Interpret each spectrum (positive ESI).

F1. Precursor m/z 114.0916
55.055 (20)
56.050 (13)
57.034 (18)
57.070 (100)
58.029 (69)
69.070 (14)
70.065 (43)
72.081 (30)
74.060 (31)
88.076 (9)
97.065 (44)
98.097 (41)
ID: Ion formula C6H12NO+; adduct and structure open. Possibly formed in the source. Estimated probability 1.00. It comes off at 78 s.
Peak assignments: 97.065 C6H9O+ (loss of NH3); 88.076 C4H10NO+ (loss of C2H2); 74.060 C3H8NO+ (loss of C3H4); 72.081 C4H10N+ (loss of C2H2O); 70.065 C4H8N+ (loss of C2H4O); 69.070 C5H9+ (loss of CH3NO); 58.029 C2H4NO+ (loss of C4H8); 57.070 C4H9+ (loss of C2H3NO); 57.034 C3H5O+ (loss of C3H7N); 56.050 C3H6N+ (loss of C3H6O); 55.055 C4H7+ (loss of C2H5NO)

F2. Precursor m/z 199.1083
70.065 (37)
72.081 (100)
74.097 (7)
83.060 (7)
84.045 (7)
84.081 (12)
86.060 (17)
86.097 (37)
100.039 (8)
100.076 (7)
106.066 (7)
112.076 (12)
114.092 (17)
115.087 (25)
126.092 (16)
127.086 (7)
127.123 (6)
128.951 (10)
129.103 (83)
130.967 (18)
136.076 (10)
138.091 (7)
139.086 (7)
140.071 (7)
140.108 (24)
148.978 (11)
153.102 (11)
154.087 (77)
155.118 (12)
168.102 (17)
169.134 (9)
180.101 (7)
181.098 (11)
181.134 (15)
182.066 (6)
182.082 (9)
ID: Ion formula C9H15N2O3+; adduct and structure open. Estimated probability 1.00. It comes off at 78 s.
Peak assignments: 182.082 C9H12NO3+ (loss of NH3); 181.098 C9H13N2O2+ (loss of H2O); 155.118 C8H15N2O+ (loss of CO2); 154.087 C8H12NO2+ (loss of CH3NO); 153.102 C8H13N2O+ (loss of CH2O2); 140.108 C8H14NO+ (loss of CHNO2); 140.071 C7H10NO2+ (loss of C2H5NO); 139.086 C7H11N2O+ (loss of C2H4O2); 138.091 C8H12NO+ (loss of CH3NO2); 136.076 C8H10NO+ (loss of CH5NO2); 129.103 C6H13N2O+ (loss of C3H2O2); 127.123 C7H15N2+ (loss of C2O3); 127.086 C6H11N2O+ (loss of C3H4O2); 126.092 C7H12NO+ (loss of C2H3NO2); 115.087 C5H11N2O+ (loss of C4H4O2); 114.092 C6H12NO+ (loss of C3H3NO2); 112.076 C6H10NO+ (loss of C3H5NO2); 106.066 C7H8N+ (loss of C2H7NO3); 100.076 C5H10NO+ (loss of C4H5NO2); 100.039 C4H6NO2+ (loss of C5H9NO); 86.097 C5H12N+ (loss of C4H3NO3); 86.060 C4H8NO+ (loss of C5H7NO2); 84.081 C5H10N+ (loss of C4H5NO3); 84.045 C4H6NO+ (loss of C5H9NO2); 83.060 C4H7N2+ (loss of C5H8O3); 74.097 C4H12N+ (loss of C5H3NO3); 72.081 C4H10N+ (loss of C5H5NO3); 70.065 C4H8N+ (loss of C5H7NO3)

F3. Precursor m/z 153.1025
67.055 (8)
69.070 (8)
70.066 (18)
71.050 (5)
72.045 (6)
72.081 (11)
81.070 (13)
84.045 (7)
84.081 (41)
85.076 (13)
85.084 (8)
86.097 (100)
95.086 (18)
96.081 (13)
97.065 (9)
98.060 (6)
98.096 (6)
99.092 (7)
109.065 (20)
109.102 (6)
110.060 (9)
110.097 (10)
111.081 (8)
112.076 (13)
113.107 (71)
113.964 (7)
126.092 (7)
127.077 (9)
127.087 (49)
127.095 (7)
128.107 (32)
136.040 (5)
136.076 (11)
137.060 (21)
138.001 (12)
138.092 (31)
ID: Ion formula C8H13N2O+; adduct and structure open. Estimated probability 0.99. It comes off at 78 s.
Peak assignments: 136.076 C8H10NO+ (loss of NH3); 127.087 C6H11N2O+ (loss of C2H2); 126.092 C7H12NO+ (loss of HCN); 112.076 C6H10NO+ (loss of C2H3N); 111.081 C7H11O+ (loss of CH2N2); 110.097 C7H12N+ (loss of HNCO); 110.060 C6H8NO+ (loss of C2H5N); 109.065 C7H9O+ (loss of CH4N2); 99.092 C5H11N2+ (loss of C3H2O); 98.096 C6H12N+ (loss of C2HNO); 98.060 C5H8NO+ (loss of C3H5N); 97.065 C6H9O+ (loss of C2H4N2); 96.081 C6H10N+ (loss of C2H3NO); 95.086 C7H11+ (loss of CH2N2O); 86.097 C5H12N+ (loss of C3HNO); 85.076 C4H9N2+ (loss of C4H4O); 84.081 C5H10N+ (loss of C3H3NO); 84.045 C4H6NO+ (loss of C4H7N); 81.070 C6H9+ (loss of C2H4N2O); 72.081 C4H10N+ (loss of C4H3NO); 72.045 C3H6NO+ (loss of C5H7N); 71.050 C4H7O+ (loss of C4H6N2); 70.066 C4H8N+ (loss of C4H5NO); 69.070 C5H9+ (loss of C3H4N2O); 67.055 C5H7+ (loss of C3H6N2O)

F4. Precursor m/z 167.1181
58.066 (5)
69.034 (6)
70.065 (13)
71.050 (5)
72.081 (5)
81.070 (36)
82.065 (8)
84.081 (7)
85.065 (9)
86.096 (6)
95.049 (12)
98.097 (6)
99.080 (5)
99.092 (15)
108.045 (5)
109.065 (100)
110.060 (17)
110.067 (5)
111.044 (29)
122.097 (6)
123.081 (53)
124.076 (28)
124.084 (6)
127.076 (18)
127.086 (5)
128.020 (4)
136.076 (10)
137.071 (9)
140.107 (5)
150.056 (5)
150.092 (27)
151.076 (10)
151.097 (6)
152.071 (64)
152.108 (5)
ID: Ion formula C9H15N2O+; adduct and structure open. Estimated probability 0.97. It comes off at 80 s.
Peak assignments: 150.092 C9H12NO+ (loss of NH3); 140.107 C8H14NO+ (loss of HCN); 137.071 C7H9N2O+ (loss of C2H6); 136.076 C8H10NO+ (loss of CH5N); 127.086 C6H11N2O+ (loss of C3H4); 124.076 C7H10NO+ (loss of C2H5N); 123.081 C8H11O+ (loss of CH4N2); 122.097 C8H12N+ (loss of CH3NO); 110.060 C6H8NO+ (loss of C3H7N); 109.065 C7H9O+ (loss of C2H6N2); 108.045 C6H6NO+ (loss of C3H9N); 99.092 C5H11N2+ (loss of C4H4O); 99.080 C6H11O+ (loss of C3H4N2); 98.097 C6H12N+ (loss of C3H3NO); 95.049 C6H7O+ (loss of C3H8N2); 86.096 C5H12N+ (loss of C4H3NO); 85.065 C5H9O+ (loss of C4H6N2); 84.081 C5H10N+ (loss of C4H5NO); 82.065 C5H8N+ (loss of C4H7NO); 81.070 C6H9+ (loss of C3H6N2O); 72.081 C4H10N+ (loss of C5H5NO); 71.050 C4H7O+ (loss of C5H8N2); 70.065 C4H8N+ (loss of C5H7NO); 69.034 C4H5O+ (loss of C5H10N2); 58.066 C3H8N+ (loss of C6H7NO)

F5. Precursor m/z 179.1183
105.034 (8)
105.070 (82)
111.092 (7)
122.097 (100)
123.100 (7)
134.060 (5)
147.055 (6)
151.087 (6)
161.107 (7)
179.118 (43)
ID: Ion formula C10H15N2O+; adduct and structure open. Estimated probability 1.00. It comes off at 77 s.
Peak assignments: 179.118 C10H15N2O+ precursor; 161.107 C10H13N2+ (loss of H2O); 151.087 C8H11N2O+ (loss of C2H4); 134.060 C8H8NO+ (loss of C2H7N); 122.097 C8H12N+ (loss of C2H3NO); 111.092 C6H11N2+ (loss of C4H4O); 105.070 C8H9+ (loss of C2H6N2O); 105.034 C7H5O+ (loss of C3H10N2)

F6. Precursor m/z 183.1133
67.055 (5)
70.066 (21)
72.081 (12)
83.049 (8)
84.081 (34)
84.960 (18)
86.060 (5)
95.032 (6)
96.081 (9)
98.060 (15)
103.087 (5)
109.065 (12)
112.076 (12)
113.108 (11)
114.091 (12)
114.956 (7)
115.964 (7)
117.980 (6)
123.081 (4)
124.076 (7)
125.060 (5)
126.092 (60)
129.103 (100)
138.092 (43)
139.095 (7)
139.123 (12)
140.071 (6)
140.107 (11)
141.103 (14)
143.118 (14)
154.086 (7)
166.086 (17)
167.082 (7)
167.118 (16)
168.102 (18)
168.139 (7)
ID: C9H15N2O2+; most likely C9H14N2O2 as [M+H]+. No structure assigned. Estimated probability 0.79. It comes off at 78 s.
Peak assignments: 167.082 C8H11N2O2+ (loss of CH4); 166.086 C9H12NO2+ (loss of NH3); 154.086 C8H12NO2+ (loss of CH3N); 141.103 C7H13N2O+ (loss of C2H2O); 140.107 C8H14NO+ (loss of HNCO); 140.071 C7H10NO2+ (loss of C2H5N); 139.123 C8H15N2+ (loss of CO2); 138.092 C8H12NO+ (loss of CH3NO); 129.103 C6H13N2O+ (loss of C3H2O); 126.092 C7H12NO+ (loss of C2H3NO); 125.060 C7H9O2+ (loss of C2H6N2); 124.076 C7H10NO+ (loss of C2H5NO); 123.081 C8H11O+ (loss of CH4N2O); 114.091 C6H12NO+ (loss of C3H3NO); 113.108 C6H13N2+ (loss of C3H2O2); 112.076 C6H10NO+ (loss of C3H5NO); 109.065 C7H9O+ (loss of C2H6N2O); 103.087 C4H11N2O+ (loss of C5H4O); 98.060 C5H8NO+ (loss of C4H7NO); 96.081 C6H10N+ (loss of C3H5NO2); 86.060 C4H8NO+ (loss of C5H7NO); 84.081 C5H10N+ (loss of C4H5NO2); 83.049 C5H7O+ (loss of C4H8N2O); 72.081 C4H10N+ (loss of C5H5NO2); 70.066 C4H8N+ (loss of C5H7NO2); 67.055 C5H7+ (loss of C4H8N2O2)

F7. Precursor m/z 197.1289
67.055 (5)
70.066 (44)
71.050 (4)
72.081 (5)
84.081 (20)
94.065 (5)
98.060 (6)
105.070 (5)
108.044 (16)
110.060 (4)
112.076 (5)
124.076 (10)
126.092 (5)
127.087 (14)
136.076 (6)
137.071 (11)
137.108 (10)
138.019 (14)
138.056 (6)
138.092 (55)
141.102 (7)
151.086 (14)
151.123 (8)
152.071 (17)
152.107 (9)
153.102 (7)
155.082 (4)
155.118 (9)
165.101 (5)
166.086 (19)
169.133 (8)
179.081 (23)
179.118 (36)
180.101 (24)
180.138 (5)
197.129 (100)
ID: Ion formula C10H17N2O2+; adduct and structure open. Possibly formed in the source. Estimated probability 0.99. It comes off at 80 s.
Peak assignments: 197.129 C10H17N2O2+ precursor; 180.101 C10H14NO2+ (loss of NH3); 179.118 C10H15N2O+ (loss of H2O); 169.133 C9H17N2O+ (loss of CO); 166.086 C9H12NO2+ (loss of CH5N); 155.118 C8H15N2O+ (loss of C2H2O); 155.082 C7H11N2O2+ (loss of C3H6); 153.102 C8H13N2O+ (loss of C2H4O); 152.107 C9H14NO+ (loss of CH3NO); 152.071 C8H10NO2+ (loss of C2H7N); 151.123 C9H15N2+ (loss of CH2O2); 151.086 C8H11N2O+ (loss of C2H6O); 141.102 C7H13N2O+ (loss of C3H4O); 138.092 C8H12NO+ (loss of C2H5NO); 138.056 C7H8NO2+ (loss of C3H9N); 137.108 C8H13N2+ (loss of C2H4O2); 137.071 C7H9N2O+ (loss of C3H8O); 136.076 C8H10NO+ (loss of C2H7NO); 127.087 C6H11N2O+ (loss of C4H6O); 126.092 C7H12NO+ (loss of C3H5NO); 124.076 C7H10NO+ (loss of C3H7NO); 112.076 C6H10NO+ (loss of C4H7NO); 110.060 C6H8NO+ (loss of C4H9NO); 108.044 C6H6NO+ (loss of C4H11NO); 105.070 C8H9+ (loss of C2H8N2O2); 98.060 C5H8NO+ (loss of C5H9NO); 94.065 C6H8N+ (loss of C4H9NO2); 84.081 C5H10N+ (loss of C5H7NO2); 72.081 C4H10N+ (loss of C6H7NO2); 71.050 C4H7O+ (loss of C6H10N2O); 70.066 C4H8N+ (loss of C6H9NO2); 67.055 C5H7+ (loss of C5H10N2O2)

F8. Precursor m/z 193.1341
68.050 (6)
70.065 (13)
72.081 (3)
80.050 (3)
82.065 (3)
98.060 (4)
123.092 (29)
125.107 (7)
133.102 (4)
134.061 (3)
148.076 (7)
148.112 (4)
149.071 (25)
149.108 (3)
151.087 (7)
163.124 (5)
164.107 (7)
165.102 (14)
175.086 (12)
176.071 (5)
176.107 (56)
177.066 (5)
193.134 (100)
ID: Ion formula C11H17N2O+; adduct and structure open. Estimated probability 0.96. It comes off at 78 s.
Peak assignments: 193.134 C11H17N2O+ precursor; 176.107 C11H14NO+ (loss of NH3); 165.102 C9H13N2O+ (loss of C2H4); 164.107 C10H14NO+ (loss of CH3N); 163.124 C10H15N2+ (loss of CH2O); 151.087 C8H11N2O+ (loss of C3H6); 149.108 C9H13N2+ (loss of C2H4O); 149.071 C8H9N2O+ (loss of C3H8); 148.112 C10H14N+ (loss of CH3NO); 148.076 C9H10NO+ (loss of C2H7N); 134.061 C8H8NO+ (loss of C3H9N); 133.102 C10H13+ (loss of CH4N2O); 125.107 C7H13N2+ (loss of C4H4O); 123.092 C7H11N2+ (loss of C4H6O); 98.060 C5H8NO+ (loss of C6H9N); 82.065 C5H8N+ (loss of C6H9NO); 80.050 C5H6N+ (loss of C6H11NO); 72.081 C4H10N+ (loss of C7H7NO); 70.065 C4H8N+ (loss of C7H9NO); 68.050 C4H6N+ (loss of C7H11NO)

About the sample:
Species: Homo sapiens
Instrument: Q Exactive
Preparation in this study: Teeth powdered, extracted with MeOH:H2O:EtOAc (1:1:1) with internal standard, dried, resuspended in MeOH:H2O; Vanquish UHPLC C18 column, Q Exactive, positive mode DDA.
Treatment: hydrogen peroxide bleaching
Material: tooth crown (enamel and dentin)
Method: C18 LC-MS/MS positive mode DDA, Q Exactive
Study: phase 3 300 human teeth samples
Repository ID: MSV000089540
